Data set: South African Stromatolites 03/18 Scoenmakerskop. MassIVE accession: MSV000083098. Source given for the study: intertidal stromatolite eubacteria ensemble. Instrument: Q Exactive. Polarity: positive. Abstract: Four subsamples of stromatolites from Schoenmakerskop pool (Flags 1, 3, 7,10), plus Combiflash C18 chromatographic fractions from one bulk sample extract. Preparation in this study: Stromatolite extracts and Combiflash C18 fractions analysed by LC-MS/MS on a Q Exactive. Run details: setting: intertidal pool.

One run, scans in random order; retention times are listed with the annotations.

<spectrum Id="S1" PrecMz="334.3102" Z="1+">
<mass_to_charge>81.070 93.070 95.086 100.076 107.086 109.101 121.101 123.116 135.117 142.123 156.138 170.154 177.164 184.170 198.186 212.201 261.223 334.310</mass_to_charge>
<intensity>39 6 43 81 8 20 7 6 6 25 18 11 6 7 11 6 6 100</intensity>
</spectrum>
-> Ion formula C22H40NO+; adduct and structure open. RT = 5.7 min.
Peak formulas, by exact mass: m/z 334.310 C22H40NO+ precursor | m/z 261.223 C18H29O+ (loss of C4H11N) | m/z 212.201 C13H26NO+ (loss of C9H14) | m/z 198.186 C12H24NO+ (loss of C10H16) | m/z 184.170 C11H22NO+ (loss of C11H18) | m/z 177.164 C13H21+ (loss of C9H19NO) | m/z 170.154 C10H20NO+ (loss of C12H20) | m/z 156.138 C9H18NO+ (loss of C13H22) | m/z 142.123 C8H16NO+ (loss of C14H24) | m/z 135.117 C10H15+ (loss of C12H25NO) | m/z 123.116 C9H15+ | m/z 121.101 C9H13+ | m/z 109.101 C8H13+ | m/z 107.086 C8H11+ | m/z 100.076 C5H10NO+ | m/z 95.086 C7H11+ | m/z 93.070 C7H9+ | m/z 81.070 C6H9+

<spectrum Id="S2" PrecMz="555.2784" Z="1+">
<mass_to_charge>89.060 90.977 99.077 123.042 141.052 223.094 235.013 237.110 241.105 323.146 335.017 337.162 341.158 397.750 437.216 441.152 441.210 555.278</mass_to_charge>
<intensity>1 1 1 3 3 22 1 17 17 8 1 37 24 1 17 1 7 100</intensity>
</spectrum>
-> Likely formula C26H44O11 ([M+Na]+, ion C26H44NaO11+). RT = 5.0 min.
Peak formulas, by exact mass: m/z 555.278 C26H44NaO11+ precursor | m/z 441.210 C20H34NaO9+ (loss of C6H10O2) | m/z 341.158 C15H26NaO7+ | m/z 337.162 C16H26NaO6+ | m/z 323.146 C15H24NaO6+ | m/z 241.105 C10H18NaO5+ | m/z 237.110 C11H18NaO4+ | m/z 223.094 C10H16NaO4+ | m/z 141.052 C5H10NaO3+ | m/z 123.042 C5H8NaO2+

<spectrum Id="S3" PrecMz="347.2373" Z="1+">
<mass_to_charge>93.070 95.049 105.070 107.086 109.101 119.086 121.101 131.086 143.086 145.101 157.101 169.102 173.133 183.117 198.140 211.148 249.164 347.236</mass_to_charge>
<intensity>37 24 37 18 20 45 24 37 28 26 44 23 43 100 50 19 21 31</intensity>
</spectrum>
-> Tentative composition C25H31O+. RT = 5.9 min.
Peak formulas, by exact mass: m/z 347.236 C25H31O+ precursor | m/z 249.164 C19H21+ (loss of C6H10O) | m/z 211.148 C16H19+ (loss of C9H12O) | m/z 198.140 C15H18+• | m/z 183.117 C14H15+ (loss of C11H16O) | m/z 173.133 C13H17+ (loss of C12H14O) | m/z 169.102 C13H13+ (loss of C12H18O) | m/z 157.101 C12H13+ (loss of C13H18O) | m/z 145.101 C11H13+ | m/z 143.086 C11H11+ | m/z 131.086 C10H11+ | m/z 121.101 C9H13+ | m/z 119.086 C9H11+ | m/z 109.101 C8H13+ | m/z 107.086 C8H11+ | m/z 105.070 C8H9+ | m/z 95.049 C6H7O+ | m/z 93.070 C7H9+

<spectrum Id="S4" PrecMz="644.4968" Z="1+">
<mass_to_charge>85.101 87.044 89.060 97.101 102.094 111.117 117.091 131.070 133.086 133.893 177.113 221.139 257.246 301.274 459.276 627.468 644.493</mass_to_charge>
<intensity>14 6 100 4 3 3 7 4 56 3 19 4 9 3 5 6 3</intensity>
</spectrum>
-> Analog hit: Polidocanol | CCCCCCCCCCCCOCCOCCOCCOCCOCCOCCOCCOCCOCCO | [M+NH4]+ | delta +44.0262 | +C2H4O. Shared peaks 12, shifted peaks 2. That gives C32H66O11 ([M+NH4]+). The link is tentative. RT = 5.6 min.
Peak formulas, by exact mass: m/z 644.493 C32H70NO11+ precursor | m/z 627.468 C32H67O11+ (loss of NH3) | m/z 301.274 C18H37O3+ | m/z 221.139 C10H21O5+ | m/z 177.113 C8H17O4+ | m/z 133.086 C6H13O3+ | m/z 131.070 C6H11O3+ | m/z 117.091 C6H13O2+ | m/z 111.117 C8H15+ | m/z 97.101 C7H13+ | m/z 89.060 C4H9O2+ | m/z 87.044 C4H7O2+ | m/z 85.101 C6H13+

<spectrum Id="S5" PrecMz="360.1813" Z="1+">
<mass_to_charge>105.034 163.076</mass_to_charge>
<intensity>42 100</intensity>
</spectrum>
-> Ion formula C20H26NO5+; adduct and structure open. RT = 5.2 min.
Peak formulas, by exact mass: m/z 163.076 C10H11O2+ (loss of C10H15NO3) | m/z 105.034 C7H5O+

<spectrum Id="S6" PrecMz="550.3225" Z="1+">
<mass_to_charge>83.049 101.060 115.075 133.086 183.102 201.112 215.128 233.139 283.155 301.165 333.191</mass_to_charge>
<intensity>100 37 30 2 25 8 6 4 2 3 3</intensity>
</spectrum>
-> Likely formula C26H44O11 ([M+NH4]+, ion C26H48NO11+). RT = 5.0 min.
Peak formulas, by exact mass: m/z 215.128 C11H19O4+ | m/z 201.112 C10H17O4+ | m/z 183.102 C10H15O3+ | m/z 115.075 C6H11O2+ | m/z 101.060 C5H9O2+ | m/z 83.049 C5H7O+

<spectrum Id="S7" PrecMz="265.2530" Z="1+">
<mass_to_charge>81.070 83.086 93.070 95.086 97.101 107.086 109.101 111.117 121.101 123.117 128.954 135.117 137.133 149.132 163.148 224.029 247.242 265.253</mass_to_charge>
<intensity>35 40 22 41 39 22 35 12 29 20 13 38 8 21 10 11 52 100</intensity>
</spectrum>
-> Ion formula C18H33O+; adduct and structure open. RT = 5.7 min.
Peak formulas, by exact mass: m/z 265.253 C18H33O+ precursor | m/z 247.242 C18H31+ (loss of H2O) | m/z 163.148 C12H19+ (loss of C6H14O) | m/z 149.132 C11H17+ (loss of C7H16O) | m/z 137.133 C10H17+ (loss of C8H16O) | m/z 135.117 C10H15+ (loss of C8H18O) | m/z 123.117 C9H15+ (loss of C9H18O) | m/z 121.101 C9H13+ (loss of C9H20O) | m/z 111.117 C8H15+ (loss of C10H18O) | m/z 109.101 C8H13+ (loss of C10H20O) | m/z 107.086 C8H11+ (loss of C10H22O) | m/z 97.101 C7H13+ (loss of C11H20O) | m/z 95.086 C7H11+ (loss of C11H22O) | m/z 93.070 C7H9+ (loss of C11H24O) | m/z 83.086 C6H11+ (loss of C12H22O) | m/z 81.070 C6H9+ (loss of C12H24O)

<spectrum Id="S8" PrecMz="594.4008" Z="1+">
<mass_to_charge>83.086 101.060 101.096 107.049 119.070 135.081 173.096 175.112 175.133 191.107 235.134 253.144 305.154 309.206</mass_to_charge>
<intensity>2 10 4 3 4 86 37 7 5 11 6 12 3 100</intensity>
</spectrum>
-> Likely formula C33H52O8 ([M+NH4]+, ion C33H56NO8+). RT = 5.6 min.
Peak formulas, by exact mass: m/z 309.206 C18H29O4+ | m/z 253.144 C14H21O4+ | m/z 235.134 C14H19O3+ | m/z 191.107 C12H15O2+ | m/z 175.133 C9H19O3+ | m/z 175.112 C12H15O+ | m/z 173.096 C12H13O+ | m/z 135.081 C9H11O+ | m/z 119.070 C5H11O3+ | m/z 101.096 C6H13O+ | m/z 101.060 C5H9O2+
Ranked candidates for C33H52O8 [M+NH4]+: CCCCOCCOCC(O)COc1ccc(C(C)(C)c2ccc(OCC(O)COCCOCCCC)cc2)cc1 (in silico) (21%) | other (79%)

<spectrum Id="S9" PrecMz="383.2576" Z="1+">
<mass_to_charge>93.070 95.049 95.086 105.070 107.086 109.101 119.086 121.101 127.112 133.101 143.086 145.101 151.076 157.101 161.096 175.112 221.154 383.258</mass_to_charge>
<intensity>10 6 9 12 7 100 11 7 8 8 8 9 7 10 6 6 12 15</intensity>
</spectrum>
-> Ion formula C25H35O3+; adduct and structure open. RT = 5.6 min.
Peak formulas, by exact mass: m/z 383.258 C25H35O3+ precursor | m/z 221.154 C14H21O2+ (loss of C11H14O) | m/z 175.112 C12H15O+ | m/z 161.096 C11H13O+ | m/z 157.101 C12H13+ | m/z 151.076 C9H11O2+ | m/z 145.101 C11H13+ | m/z 143.086 C11H11+ | m/z 133.101 C10H13+ | m/z 127.112 C8H15O+ | m/z 121.101 C9H13+ | m/z 119.086 C9H11+ | m/z 109.101 C8H13+ | m/z 107.086 C8H11+ | m/z 105.070 C8H9+ | m/z 95.086 C7H11+ | m/z 95.049 C6H7O+ | m/z 93.070 C7H9+
Ranked candidates for C25H34O3 [M+H]+: 5,6-epoxy-3-hydroxy-5,6-dihydro-12'-apo-beta-caroten-12'-al, CC(C=O)=CC=CC=C(C)C=CC=C(C)C=CC12OC1(C)CC(O)CC2(C)C (24%) | CC(C=O)=CC=CC=C(C)C=CC=C(C)C=C=C1C(C)(C)CC(O)CC1(C)O (4%) | CC(C=CC=C(C)C=CC1=C(C)C(=O)C(O)CC1(C)C)=CC=CC=C(C)CO (in silico) (3%) | other (69%)

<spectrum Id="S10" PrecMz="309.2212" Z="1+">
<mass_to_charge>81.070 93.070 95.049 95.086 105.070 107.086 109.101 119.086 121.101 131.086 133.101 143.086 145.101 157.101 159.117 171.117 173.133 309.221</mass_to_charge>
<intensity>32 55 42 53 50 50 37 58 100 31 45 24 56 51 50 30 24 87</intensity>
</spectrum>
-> Ion formula C22H29O+; adduct and structure open. RT = 5.1 min.
Peak formulas, by exact mass: m/z 309.221 C22H29O+ precursor | m/z 173.133 C13H17+ (loss of C9H12O) | m/z 171.117 C13H15+ (loss of C9H14O) | m/z 159.117 C12H15+ (loss of C10H14O) | m/z 157.101 C12H13+ (loss of C10H16O) | m/z 145.101 C11H13+ (loss of C11H16O) | m/z 143.086 C11H11+ (loss of C11H18O) | m/z 133.101 C10H13+ (loss of C12H16O) | m/z 131.086 C10H11+ (loss of C12H18O) | m/z 121.101 C9H13+ (loss of C13H16O) | m/z 119.086 C9H11+ (loss of C13H18O) | m/z 109.101 C8H13+ | m/z 107.086 C8H11+ | m/z 105.070 C8H9+ | m/z 95.086 C7H11+ | m/z 95.049 C6H7O+ | m/z 93.070 C7H9+ | m/z 81.070 C6H9+

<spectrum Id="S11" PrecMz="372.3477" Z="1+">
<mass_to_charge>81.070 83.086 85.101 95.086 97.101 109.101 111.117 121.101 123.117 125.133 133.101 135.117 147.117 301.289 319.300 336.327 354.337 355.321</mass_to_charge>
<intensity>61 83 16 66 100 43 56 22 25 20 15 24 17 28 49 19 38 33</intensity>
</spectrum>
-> Ion formula C22H46NO3+; adduct and structure open. RT = 5.3 min.
Peak formulas, by exact mass: m/z 355.321 C22H43O3+ (loss of NH3) | m/z 354.337 C22H44NO2+ (loss of H2O) | m/z 336.327 C22H42NO+ (loss of 2 H2O) | m/z 319.300 C22H39O+ (loss of 2 H2O + NH3) | m/z 301.289 C22H37+ (loss of H9NO3) | m/z 147.117 C11H15+ | m/z 135.117 C10H15+ | m/z 133.101 C10H13+ | m/z 125.133 C9H17+ | m/z 123.117 C9H15+ | m/z 121.101 C9H13+ | m/z 111.117 C8H15+ | m/z 109.101 C8H13+ | m/z 97.101 C7H13+ | m/z 95.086 C7H11+ | m/z 85.101 C6H13+ | m/z 83.086 C6H11+ | m/z 81.070 C6H9+

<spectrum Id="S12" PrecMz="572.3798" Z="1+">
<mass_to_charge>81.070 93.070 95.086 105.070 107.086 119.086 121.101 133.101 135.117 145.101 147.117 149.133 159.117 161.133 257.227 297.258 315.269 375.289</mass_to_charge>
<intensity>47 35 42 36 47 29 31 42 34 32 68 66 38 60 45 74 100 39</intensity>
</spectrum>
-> Likely formula C30H50O9 ([M+NH4]+, ion C30H54NO9+). RT = 5.7 min.
Peak formulas, by exact mass: m/z 375.289 C24H39O3+ (loss of C6H15NO6) | m/z 315.269 C22H35O+ | m/z 297.258 C22H33+ | m/z 257.227 C19H29+ | m/z 161.133 C12H17+ | m/z 159.117 C12H15+ | m/z 149.133 C11H17+ | m/z 147.117 C11H15+ | m/z 145.101 C11H13+ | m/z 135.117 C10H15+ | m/z 133.101 C10H13+ | m/z 121.101 C9H13+ | m/z 119.086 C9H11+ | m/z 107.086 C8H11+ | m/z 105.070 C8H9+ | m/z 95.086 C7H11+ | m/z 93.070 C7H9+ | m/z 81.070 C6H9+

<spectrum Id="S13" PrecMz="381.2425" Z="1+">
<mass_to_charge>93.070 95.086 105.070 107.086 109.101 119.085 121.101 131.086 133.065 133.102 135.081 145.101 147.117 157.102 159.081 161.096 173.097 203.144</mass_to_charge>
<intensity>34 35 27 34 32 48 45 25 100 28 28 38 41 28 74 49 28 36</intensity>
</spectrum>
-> Ion formula C25H33O3+; adduct and structure open. RT = 5.7 min.
Peak formulas, by exact mass: m/z 203.144 C14H19O+ (loss of C11H14O2) | m/z 173.097 C12H13O+ | m/z 161.096 C11H13O+ | m/z 159.081 C11H11O+ | m/z 157.102 C12H13+ | m/z 147.117 C11H15+ | m/z 145.101 C11H13+ | m/z 135.081 C9H11O+ | m/z 133.102 C10H13+ | m/z 133.065 C9H9O+ | m/z 131.086 C10H11+ | m/z 121.101 C9H13+ | m/z 119.085 C9H11+ | m/z 109.101 C8H13+ | m/z 107.086 C8H11+ | m/z 105.070 C8H9+ | m/z 95.086 C7H11+ | m/z 93.070 C7H9+

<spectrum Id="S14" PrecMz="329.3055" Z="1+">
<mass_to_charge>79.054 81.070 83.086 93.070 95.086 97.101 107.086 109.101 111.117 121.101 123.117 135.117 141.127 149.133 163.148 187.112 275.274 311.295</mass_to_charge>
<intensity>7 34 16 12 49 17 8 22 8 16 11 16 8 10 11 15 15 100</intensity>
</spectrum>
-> Likely formula C20H40O3 ([M+H]+, ion C20H41O3+). RT = 5.8 min.
Peak formulas, by exact mass: m/z 311.295 C20H39O2+ (loss of H2O) | m/z 275.274 C20H35+ (loss of 3 H2O) | m/z 163.148 C12H19+ (loss of C8H22O3) | m/z 149.133 C11H17+ (loss of C9H24O3) | m/z 141.127 C9H17O+ (loss of C11H24O2) | m/z 135.117 C10H15+ (loss of C10H26O3) | m/z 123.117 C9H15+ | m/z 121.101 C9H13+ | m/z 111.117 C8H15+ | m/z 109.101 C8H13+ | m/z 107.086 C8H11+ | m/z 97.101 C7H13+ | m/z 95.086 C7H11+ | m/z 93.070 C7H9+ | m/z 83.086 C6H11+ | m/z 81.070 C6H9+ | m/z 79.054 C6H7+

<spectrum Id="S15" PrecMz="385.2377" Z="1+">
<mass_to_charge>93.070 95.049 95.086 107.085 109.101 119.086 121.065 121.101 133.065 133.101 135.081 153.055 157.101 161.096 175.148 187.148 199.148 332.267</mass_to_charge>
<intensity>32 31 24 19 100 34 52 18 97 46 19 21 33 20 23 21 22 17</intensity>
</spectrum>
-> Ion formula C24H33O4+; adduct and structure open. RT = 5.3 min.
Peak formulas, by exact mass: m/z 199.148 C15H19+ (loss of C9H14O4) | m/z 187.148 C14H19+ (loss of C10H14O4) | m/z 175.148 C13H19+ | m/z 161.096 C11H13O+ | m/z 157.101 C12H13+ | m/z 153.055 C8H9O3+ | m/z 135.081 C9H11O+ | m/z 133.101 C10H13+ | m/z 133.065 C9H9O+ | m/z 121.101 C9H13+ | m/z 121.065 C8H9O+ | m/z 119.086 C9H11+ | m/z 109.101 C8H13+ | m/z 107.085 C8H11+ | m/z 95.086 C7H11+ | m/z 95.049 C6H7O+ | m/z 93.070 C7H9+
Ranked candidates: CC(=O)OC1CC(C)(C)C(=C=CC(C)=CC=CC=CC=C(C)C=O)C(C)(O)C1 as [M+H]+ (7%) | CC(=O)OC1CC2C(C)c3ccoc3CC2C2(C)CCC(OC(C)=O)C(C)(C)C12 as [M+H-H2O]+ (5%) | other (88%)

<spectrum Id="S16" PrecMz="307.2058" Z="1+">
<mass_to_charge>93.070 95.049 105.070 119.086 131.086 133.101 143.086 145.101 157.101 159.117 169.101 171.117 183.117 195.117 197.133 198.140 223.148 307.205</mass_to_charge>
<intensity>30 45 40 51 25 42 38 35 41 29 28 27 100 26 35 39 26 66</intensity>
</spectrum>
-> Tentative composition C22H27O+. RT = 5.1 min.
Peak formulas, by exact mass: m/z 307.205 C22H27O+ precursor | m/z 223.148 C17H19+ (loss of C5H8O) | m/z 198.140 C15H18+• | m/z 197.133 C15H17+ (loss of C7H10O) | m/z 195.117 C15H15+ (loss of C7H12O) | m/z 183.117 C14H15+ (loss of C8H12O) | m/z 171.117 C13H15+ (loss of C9H12O) | m/z 169.101 C13H13+ (loss of C9H14O) | m/z 159.117 C12H15+ (loss of C10H12O) | m/z 157.101 C12H13+ (loss of C10H14O) | m/z 145.101 C11H13+ (loss of C11H14O) | m/z 143.086 C11H11+ (loss of C11H16O) | m/z 133.101 C10H13+ (loss of C12H14O) | m/z 131.086 C10H11+ (loss of C12H16O) | m/z 119.086 C9H11+ (loss of C13H16O) | m/z 105.070 C8H9+ | m/z 95.049 C6H7O+ | m/z 93.070 C7H9+

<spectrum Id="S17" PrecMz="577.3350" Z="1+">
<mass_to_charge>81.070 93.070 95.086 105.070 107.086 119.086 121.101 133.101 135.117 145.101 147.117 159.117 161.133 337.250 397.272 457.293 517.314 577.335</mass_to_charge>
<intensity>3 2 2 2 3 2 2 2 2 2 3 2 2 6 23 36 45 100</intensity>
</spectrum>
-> Ion formula C30H50NaO9+; adduct and structure open. RT = 5.7 min.
Peak formulas, by exact mass: m/z 577.335 C30H50NaO9+ precursor | m/z 517.314 C28H46NaO7+ (loss of C2H4O2) | m/z 457.293 C26H42NaO5+ (loss of C4H8O4) | m/z 397.272 C24H38NaO3+ (loss of C6H12O6) | m/z 337.250 C22H34NaO+ | m/z 161.133 C12H17+ | m/z 147.117 C11H15+ | m/z 135.117 C10H15+ | m/z 133.101 C10H13+ | m/z 121.101 C9H13+ | m/z 119.086 C9H11+ | m/z 107.086 C8H11+ | m/z 105.070 C8H9+ | m/z 95.086 C7H11+ | m/z 93.070 C7H9+ | m/z 81.070 C6H9+

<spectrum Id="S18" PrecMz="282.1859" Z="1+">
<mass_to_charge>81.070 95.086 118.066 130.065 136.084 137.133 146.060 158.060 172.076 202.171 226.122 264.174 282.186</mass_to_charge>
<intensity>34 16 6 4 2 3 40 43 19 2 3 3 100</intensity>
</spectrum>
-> Likely formula C19H23NO ([M+H]+, ion C19H24NO+). RT = 5.5 min.
Peak formulas, by exact mass: m/z 282.186 C19H24NO+ precursor | m/z 226.122 C15H16NO+ (loss of C4H8) | m/z 172.076 C11H10NO+ (loss of C8H14) | m/z 158.060 C10H8NO+ (loss of C9H16) | m/z 146.060 C9H8NO+ (loss of C10H16) | m/z 137.133 C10H17+ (loss of C9H7NO) | m/z 130.065 C9H8N+ (loss of C10H16O) | m/z 118.066 C8H8N+ (loss of C11H16O) | m/z 95.086 C7H11+ (loss of C12H13NO) | m/z 81.070 C6H9+

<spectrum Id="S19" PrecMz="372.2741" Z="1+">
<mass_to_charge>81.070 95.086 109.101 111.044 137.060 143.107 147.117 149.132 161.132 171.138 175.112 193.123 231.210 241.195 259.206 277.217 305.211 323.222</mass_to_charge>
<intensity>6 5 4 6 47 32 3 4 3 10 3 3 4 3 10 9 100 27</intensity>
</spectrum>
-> Likely formula C20H34O5 ([M+NH4]+, ion C20H38NO5+). RT = 5.2 min.
Peak formulas, by exact mass: m/z 323.222 C19H31O4+ (loss of CH7NO) | m/z 305.211 C19H29O3+ (loss of CH9NO2) | m/z 277.217 C18H29O2+ (loss of C2H9NO3) | m/z 259.206 C18H27O+ (loss of C2H11NO4) | m/z 231.210 C17H27+ (loss of C3H11NO5) | m/z 171.138 C10H19O2+ | m/z 143.107 C8H15O2+ | m/z 137.060 C8H9O2+ | m/z 111.044 C6H7O2+ | m/z 95.086 C7H11+ | m/z 81.070 C6H9+
Ranked candidates for C20H34O5 [M+NH4]+: COC(=O)CCCCCCCCCCCCC1(O)OC(=O)C(C)=C1C (8%) | COC1(CCCCCCCCCCCCC(=O)O)OC(=O)C(C)=C1C (in silico) (7%) | other (85%)

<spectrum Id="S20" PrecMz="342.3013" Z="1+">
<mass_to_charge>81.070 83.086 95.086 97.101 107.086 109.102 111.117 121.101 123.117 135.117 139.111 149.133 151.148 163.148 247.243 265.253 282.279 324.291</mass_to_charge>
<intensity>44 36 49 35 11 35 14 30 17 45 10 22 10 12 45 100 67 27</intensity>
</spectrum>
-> Ion formula C20H40NO3+; adduct and structure open. RT = 5.7 min.
Peak formulas, by exact mass: m/z 324.291 C20H38NO2+ (loss of H2O) | m/z 282.279 C18H36NO+ (loss of C2H4O2) | m/z 265.253 C18H33O+ (loss of C2H7NO2) | m/z 247.243 C18H31+ (loss of C2H9NO3) | m/z 163.148 C12H19+ (loss of C8H21NO3) | m/z 151.148 C11H19+ (loss of C9H21NO3) | m/z 149.133 C11H17+ (loss of C9H23NO3) | m/z 139.111 C9H15O+ | m/z 135.117 C10H15+ | m/z 123.117 C9H15+ | m/z 121.101 C9H13+ | m/z 111.117 C8H15+ | m/z 109.102 C8H13+ | m/z 107.086 C8H11+ | m/z 97.101 C7H13+ | m/z 95.086 C7H11+ | m/z 83.086 C6H11+ | m/z 81.070 C6H9+

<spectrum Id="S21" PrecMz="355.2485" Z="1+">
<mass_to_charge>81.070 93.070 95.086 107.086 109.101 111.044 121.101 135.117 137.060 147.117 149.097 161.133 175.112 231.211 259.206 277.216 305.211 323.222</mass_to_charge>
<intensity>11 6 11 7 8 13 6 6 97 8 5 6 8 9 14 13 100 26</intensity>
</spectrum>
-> Likely formula C20H34O5 ([M+H]+, ion C20H35O5+). RT = 5.2 min.
Peak formulas, by exact mass: m/z 323.222 C19H31O4+ (loss of CH4O) | m/z 305.211 C19H29O3+ (loss of CH6O2) | m/z 277.216 C18H29O2+ (loss of C2H6O3) | m/z 259.206 C18H27O+ (loss of C2H8O4) | m/z 231.211 C17H27+ (loss of C3H8O5) | m/z 175.112 C12H15O+ (loss of C8H20O4) | m/z 161.133 C12H17+ (loss of C8H18O5) | m/z 149.097 C10H13O+ | m/z 147.117 C11H15+ | m/z 137.060 C8H9O2+ | m/z 135.117 C10H15+ | m/z 121.101 C9H13+ | m/z 111.044 C6H7O2+ | m/z 109.101 C8H13+ | m/z 107.086 C8H11+ | m/z 95.086 C7H11+ | m/z 93.070 C7H9+ | m/z 81.070 C6H9+

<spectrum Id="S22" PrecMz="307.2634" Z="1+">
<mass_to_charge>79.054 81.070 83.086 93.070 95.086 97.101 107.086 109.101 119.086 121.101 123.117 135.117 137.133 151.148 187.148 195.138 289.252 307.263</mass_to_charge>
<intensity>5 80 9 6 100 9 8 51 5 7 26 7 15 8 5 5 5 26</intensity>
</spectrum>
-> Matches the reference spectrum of FA 20:3: C20H34O2, ion [M+H]+. RT = 5.6 min.
Peak formulas, by exact mass: m/z 307.263 C20H35O2+ precursor | m/z 289.252 C20H33O+ (loss of H2O) | m/z 195.138 C12H19O2+ (loss of C8H16) | m/z 151.148 C11H19+ (loss of C9H16O2) | m/z 137.133 C10H17+ (loss of C10H18O2) | m/z 135.117 C10H15+ (loss of C10H20O2) | m/z 123.117 C9H15+ (loss of C11H20O2) | m/z 121.101 C9H13+ (loss of C11H22O2) | m/z 119.086 C9H11+ (loss of C11H24O2) | m/z 109.101 C8H13+ (loss of C12H22O2) | m/z 107.086 C8H11+ | m/z 97.101 C7H13+ | m/z 95.086 C7H11+ | m/z 93.070 C7H9+ | m/z 83.086 C6H11+ | m/z 81.070 C6H9+ | m/z 79.054 C6H7+

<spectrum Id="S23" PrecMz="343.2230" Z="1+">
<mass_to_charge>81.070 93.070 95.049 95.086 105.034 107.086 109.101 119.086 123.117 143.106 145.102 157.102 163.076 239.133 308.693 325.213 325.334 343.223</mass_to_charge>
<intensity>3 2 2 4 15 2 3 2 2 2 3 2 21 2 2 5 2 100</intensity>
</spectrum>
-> Best formula C17H30N2O5 as [M+H]+; not identified further. RT = 5.4 min.
Peak formulas, by exact mass: m/z 343.223 C17H31N2O5+ precursor | m/z 325.213 C17H29N2O4+ (loss of H2O) | m/z 163.076 C10H11O2+ (loss of C7H20N2O3) | m/z 157.102 C12H13+ (loss of C5H18N2O5) | m/z 145.102 C11H13+ (loss of C6H18N2O5) | m/z 143.106 C8H15O2+ | m/z 123.117 C9H15+ | m/z 119.086 C9H11+ | m/z 109.101 C8H13+ | m/z 107.086 C8H11+ | m/z 105.034 C7H5O+ | m/z 95.086 C7H11+ | m/z 95.049 C6H7O+ | m/z 93.070 C7H9+ | m/z 81.070 C6H9+
